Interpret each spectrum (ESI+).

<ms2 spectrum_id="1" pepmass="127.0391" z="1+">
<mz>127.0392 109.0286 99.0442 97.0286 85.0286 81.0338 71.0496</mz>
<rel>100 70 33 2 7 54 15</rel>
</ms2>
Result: Level 3: related to the [M+H]+ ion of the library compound, Cc1cc(O)c(C)o1, with +O -H2 (+13.9793 Da). (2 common, 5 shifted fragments) So [M+H]+ of C6H6O3. Probably CH2 oxidized to a carbonyl; the site is not known. The link is tentative. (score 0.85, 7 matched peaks). Observed at 252 s.
Peaks: 71.0496 = C4H7O+ (loss of C2O2) | 81.0338 = C5H5O+ (loss of CH2O2) | 85.0286 = C4H5O2+ (loss of C2H2O) | 99.0442 = C5H7O2+ (loss of CO) | 109.0286 = C6H5O2+ (loss of H2O) | 127.0392 = precursor

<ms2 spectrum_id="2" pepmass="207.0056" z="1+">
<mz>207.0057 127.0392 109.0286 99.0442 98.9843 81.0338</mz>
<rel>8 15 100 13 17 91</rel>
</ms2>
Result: The ion is C6H8O6P+. Estimated probability 1.00. Observed at 251 s.
Peaks: 81.0338 = C5H5O+ (loss of CH3O5P) | 98.9843 = H4O4P+ (loss of C6H4O2) | 99.0442 = C5H7O2+ (loss of CHO4P) | 109.0286 = C6H5O2+ (loss of H3PO4) | 127.0392 = C6H7O3+ (loss of HPO3) | 207.0057 = precursor

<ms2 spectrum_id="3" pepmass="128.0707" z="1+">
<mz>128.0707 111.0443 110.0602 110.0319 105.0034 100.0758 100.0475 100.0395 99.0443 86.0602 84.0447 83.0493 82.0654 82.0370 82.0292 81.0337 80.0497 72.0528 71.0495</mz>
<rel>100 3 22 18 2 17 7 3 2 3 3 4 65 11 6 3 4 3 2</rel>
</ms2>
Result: The ion is C6H10NO2+. Estimated probability 1.00. Observed at 246 s.
Peaks: 80.0497 = C5H6N+ (loss of CH4O2) | 81.0337 = C5H5O+ (loss of CH5NO) | 82.0292 = C4H4NO+ (loss of C2H6O) | 82.0654 = C5H8N+ (loss of CH2O2) | 83.0493 = C5H7O+ (loss of CH3NO) | 84.0447 = C4H6NO+ (loss of C2H4O) | 86.0602 = C4H8NO+ (loss of C2H2O) | 100.0395 = C4H6NO2+ (loss of C2H4) | 100.0758 = C5H10NO+ (loss of CO) | 110.0602 = C6H8NO+ (loss of H2O) | 111.0443 = C6H7O2+ (loss of NH3) | 128.0707 = precursor

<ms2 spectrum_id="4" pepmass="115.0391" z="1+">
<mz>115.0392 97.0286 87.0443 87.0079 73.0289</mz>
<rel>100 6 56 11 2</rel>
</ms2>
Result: The ion is C5H7O3+. Estimated probability 1.00. Observed at 245 s.
Peaks: 87.0079 = C3H3O3+ (loss of C2H4) | 87.0443 = C4H7O2+ (loss of CO) | 97.0286 = C5H5O2+ (loss of H2O) | 115.0392 = precursor

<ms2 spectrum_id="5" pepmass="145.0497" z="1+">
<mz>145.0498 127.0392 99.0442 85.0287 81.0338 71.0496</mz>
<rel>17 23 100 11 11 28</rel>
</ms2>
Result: The ion is C6H9O4+. Estimated probability 1.00. Observed at 252 s.
Peaks: 71.0496 = C4H7O+ (loss of C2H2O3) | 81.0338 = C5H5O+ (loss of CH2O2 + H2O) | 85.0287 = C4H5O2+ (loss of C2H4O2) | 99.0442 = C5H7O2+ (loss of CH2O2) | 127.0392 = C6H7O3+ (loss of H2O) | 145.0498 = precursor

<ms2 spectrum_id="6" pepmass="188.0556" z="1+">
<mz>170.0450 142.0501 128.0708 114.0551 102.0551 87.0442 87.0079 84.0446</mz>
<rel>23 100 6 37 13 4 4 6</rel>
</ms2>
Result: The ion is C7H10NO5+. Estimated probability 0.99. Observed at 252 s.
Ranked candidates for C7H9NO5 [M+H]+: Macpca, O=C(O)CC(=O)NC1(C(=O)O)CC1 22% | other 78%
Peaks: 84.0446 = C4H6NO+ (loss of C3H4O4) | 87.0079 = C3H3O3+ (loss of C4H7NO2) | 102.0551 = C4H8NO2+ (loss of C3H2O3) | 114.0551 = C5H8NO2+ (loss of C2H2O3) | 142.0501 = C6H8NO3+ (loss of CH2O2) | 170.0450 = C7H8NO4+ (loss of H2O)

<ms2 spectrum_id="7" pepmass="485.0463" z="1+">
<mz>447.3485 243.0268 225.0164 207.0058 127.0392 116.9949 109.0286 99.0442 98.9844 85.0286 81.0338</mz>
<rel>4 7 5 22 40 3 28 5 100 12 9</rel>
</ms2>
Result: The ion is C12H23O16P2+. Estimated probability 0.92. Observed at 249 s.
Ranked candidates for C12H24O17P2 [M+H-H2O]+: O=P(O)(O)OCC1OC(OC2C(COP(=O)(O)O)OC(O)C(O)C2O)C(O)C(O)C1O 14% | O=P(O)(O)OCC1OC(OP(=O)(O)OCC2OC(O)C(O)C(O)C2O)C(O)C(O)C1O 10% | other 76%
Peaks: 81.0338 = C5H5O+ | 85.0286 = C4H5O2+ | 98.9844 = H4O4P+ | 99.0442 = C5H7O2+ | 109.0286 = C6H5O2+ | 127.0392 = C6H7O3+ | 207.0058 = C6H8O6P+ | 225.0164 = C6H10O7P+ | 243.0268 = C6H12O8P+

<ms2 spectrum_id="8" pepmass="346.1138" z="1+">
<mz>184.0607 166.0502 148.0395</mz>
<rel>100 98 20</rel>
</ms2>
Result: The ion is C14H20NO9+. Estimated probability 1.00. Observed at 249 s.
Peaks: 148.0395 = C8H6NO2+ (loss of C6H14O7) | 166.0502 = C8H8NO3+ (loss of C6H12O6) | 184.0607 = C8H10NO4+ (loss of C6H10O5)

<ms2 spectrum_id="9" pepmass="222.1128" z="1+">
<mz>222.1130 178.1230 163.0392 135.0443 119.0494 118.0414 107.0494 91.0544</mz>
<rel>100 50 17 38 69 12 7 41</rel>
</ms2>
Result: The ion is C12H16NO3+. Estimated probability 1.00. Observed at 243 s.
Peaks: 91.0544 = C7H7+ (loss of C5H9NO3) | 107.0494 = C7H7O+ (loss of C5H9NO2) | 118.0414 = C8H6O+• | 119.0494 = C8H7O+ (loss of C4H9NO2) | 135.0443 = C8H7O2+ (loss of C4H9NO) | 163.0392 = C9H7O3+ (loss of C3H9N) | 178.1230 = C11H16NO+ (loss of CO2) | 222.1130 = precursor

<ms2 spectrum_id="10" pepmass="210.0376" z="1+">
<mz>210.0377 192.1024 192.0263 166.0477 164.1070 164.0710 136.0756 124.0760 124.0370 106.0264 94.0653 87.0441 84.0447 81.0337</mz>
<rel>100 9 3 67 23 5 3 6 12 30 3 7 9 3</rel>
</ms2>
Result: Ion C7H9NNaO5+, likely [M+Na]+ of C7H9NO5; structure open. Estimated probability 0.98. Observed at 247 s.
Peaks: 81.0337 = C5H5O+ (loss of C2H4NNaO4) | 84.0447 = C4H6NO+ (loss of C3H3NaO4) | 87.0441 = C4H7O2+ (loss of C3H2NNaO3) | 106.0264 = C4H5NNaO+ (loss of C3H4O4) | 124.0370 = C4H7NNaO2+ (loss of C3H2O3) | 166.0477 = C6H9NNaO3+ (loss of CO2) | 210.0377 = precursor

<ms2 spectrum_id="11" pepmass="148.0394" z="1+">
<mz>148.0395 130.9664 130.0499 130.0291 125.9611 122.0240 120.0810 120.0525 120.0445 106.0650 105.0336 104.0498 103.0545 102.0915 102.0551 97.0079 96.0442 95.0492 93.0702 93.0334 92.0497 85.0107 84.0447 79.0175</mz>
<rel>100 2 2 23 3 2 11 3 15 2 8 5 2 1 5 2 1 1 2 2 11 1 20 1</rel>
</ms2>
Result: The ion is C8H6NO2+. Estimated probability 0.96. Observed at 243 s.
Peaks: 79.0175 = C5H3O+ (loss of C3H3NO) | 92.0497 = C6H6N+ (loss of C2O2) | 93.0334 = C6H5O+ (loss of C2HNO) | 104.0498 = C7H6N+ (loss of CO2) | 105.0336 = C7H5O+ (loss of HNCO) | 120.0445 = C7H6NO+ (loss of CO) | 122.0240 = C6H4NO2+ (loss of C2H2) | 148.0395 = precursor

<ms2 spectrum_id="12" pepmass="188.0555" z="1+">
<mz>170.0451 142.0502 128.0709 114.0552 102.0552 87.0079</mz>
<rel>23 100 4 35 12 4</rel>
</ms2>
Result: The ion is C7H10NO5+. Class: Carboxylic acids and derivatives. Estimated probability 0.99. Observed at 243 s.
Ranked candidates for C7H9NO5 [M+H]+: Macpca, O=C(O)CC(=O)NC1(C(=O)O)CC1 22% | other 78%
Peaks: 102.0552 = C4H8NO2+ (loss of C3H2O3) | 114.0552 = C5H8NO2+ (loss of C2H2O3) | 142.0502 = C6H8NO3+ (loss of CH2O2) | 170.0451 = C7H8NO4+ (loss of H2O)

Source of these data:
Organism: Solanum lycopersicum
Acquired on: Q Exactive
Method: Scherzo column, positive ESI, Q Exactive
Material: Mesocarp
Extract: methanol-water (1:1)
Project: Tomato Endophyte Positive Mode
Tags: Tomato, Endophyte
Accession: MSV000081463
